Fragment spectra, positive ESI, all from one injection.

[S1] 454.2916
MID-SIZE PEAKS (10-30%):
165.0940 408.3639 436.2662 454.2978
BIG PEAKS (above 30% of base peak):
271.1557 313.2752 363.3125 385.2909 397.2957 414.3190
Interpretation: LPE 16:0, C21H44NO7P, [M+H]+; lysophosphatidylethanolamine by its class-specific fragments. Branching and the place of the chain on the backbone are not determined. tR 95 s.
Peak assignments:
- 454.2978 precursor
- 313.2752 C19H37O3+

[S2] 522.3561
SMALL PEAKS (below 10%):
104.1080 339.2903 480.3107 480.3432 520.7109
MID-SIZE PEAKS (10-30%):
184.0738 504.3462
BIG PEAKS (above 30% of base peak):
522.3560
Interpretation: Lipid: LPC 18:1 (C26H52NO7P, [M+H]+). tR 111 s.
Peak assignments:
- 522.3560 precursor
- 504.3462 C26H51NO6P+ loss of H2O
- 480.3432 C24H51NO6P+ loss of C2H2O
- 480.3107 C23H47NO7P+ loss of C3H6
- 339.2903 C21H39O3+
- 184.0738 C5H15NO4P+
- 104.1080 C5H14NO+

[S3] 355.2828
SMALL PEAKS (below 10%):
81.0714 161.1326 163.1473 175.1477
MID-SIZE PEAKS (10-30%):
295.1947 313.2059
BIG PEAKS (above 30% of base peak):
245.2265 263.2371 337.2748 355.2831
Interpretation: [M+H]+ of C21H38O4. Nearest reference: MG 18:2; the fit is partial. tR 133 s.
Peak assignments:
- 355.2831 precursor
- 337.2748 C21H37O3+ loss of H2O
- 263.2371 C18H31O+ loss of C3H8O3
- 245.2265 C18H29+
- 175.1477 C13H19+
- 163.1473 C12H19+
- 161.1326 C12H17+

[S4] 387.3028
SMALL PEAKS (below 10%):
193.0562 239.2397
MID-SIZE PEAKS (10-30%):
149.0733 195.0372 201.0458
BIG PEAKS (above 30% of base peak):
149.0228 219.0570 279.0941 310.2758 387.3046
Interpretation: Unassigned. tR 189 s.

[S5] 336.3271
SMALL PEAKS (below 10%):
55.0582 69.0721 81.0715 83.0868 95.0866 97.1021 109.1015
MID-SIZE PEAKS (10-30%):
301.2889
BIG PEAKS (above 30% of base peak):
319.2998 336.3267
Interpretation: Ion formula C22H42NO+; adduct and structure open. Confidence 0.99. tR 232 s.
Peak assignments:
- 336.3267 precursor
- 319.2998 C22H39O+ loss of NH3
- 301.2889 C22H37+ loss of H2O + NH3
- 109.1015 C8H13+
- 97.1021 C7H13+
- 95.0866 C7H11+

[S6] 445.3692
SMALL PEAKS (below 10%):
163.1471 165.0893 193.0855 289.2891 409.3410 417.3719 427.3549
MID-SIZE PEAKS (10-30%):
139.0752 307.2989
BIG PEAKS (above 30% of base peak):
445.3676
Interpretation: Ion formula C29H49O3+; adduct and structure open. Confidence 0.98. tR 304 s.
Peak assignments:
- 445.3676 precursor
- 427.3549 C29H47O2+ loss of H2O
- 417.3719 C28H49O2+ loss of CO
- 307.2989 C21H39O+
- 289.2891 C21H37+
- 193.0855 C11H13O3+
- 139.0752 C8H11O2+

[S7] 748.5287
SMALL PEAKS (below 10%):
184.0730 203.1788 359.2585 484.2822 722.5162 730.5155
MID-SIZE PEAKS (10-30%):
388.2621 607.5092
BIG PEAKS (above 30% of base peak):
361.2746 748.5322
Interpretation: Ion formula C43H75NO7P+; adduct and structure open. Confidence 1.00. tR 380 s.
Peak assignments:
- 748.5322 precursor
- 730.5155 C43H73NO6P+ loss of H2O
- 722.5162 C41H73NO7P+ loss of C2H2
- 607.5092 C41H67O3+
- 484.2822 C25H43NO6P+
- 361.2746 C23H37O3+
- 359.2585 C23H35O3+
- 203.1788 C15H23+
- 184.0730 C5H15NO4P+

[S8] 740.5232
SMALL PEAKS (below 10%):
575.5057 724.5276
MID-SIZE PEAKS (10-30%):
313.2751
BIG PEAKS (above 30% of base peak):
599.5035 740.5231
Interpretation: Fragments are those of a phosphatidylethanolamine. Mass fits PE 36:4, C41H74NO8P, as [M+H]+. tR 385 s.
Peak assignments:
- 740.5231 precursor
- 599.5035 C39H67O4+
- 575.5057 C37H67O4+
- 313.2751 C19H37O3+

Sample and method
Sample origin: Rattus norvegicus
Preparation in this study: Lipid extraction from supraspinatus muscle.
Study design: Rats received bilateral rotator cuff tears of the supraspinatus muscle. Muscle lipidomes were profiled at 0, 10, 30 and 60 days after surgery to follow changes over time.
Run details: material: supraspinatus muscle; setting: right shoulder; time: 10 days after surgery; health: rotator cuff tear
Dataset: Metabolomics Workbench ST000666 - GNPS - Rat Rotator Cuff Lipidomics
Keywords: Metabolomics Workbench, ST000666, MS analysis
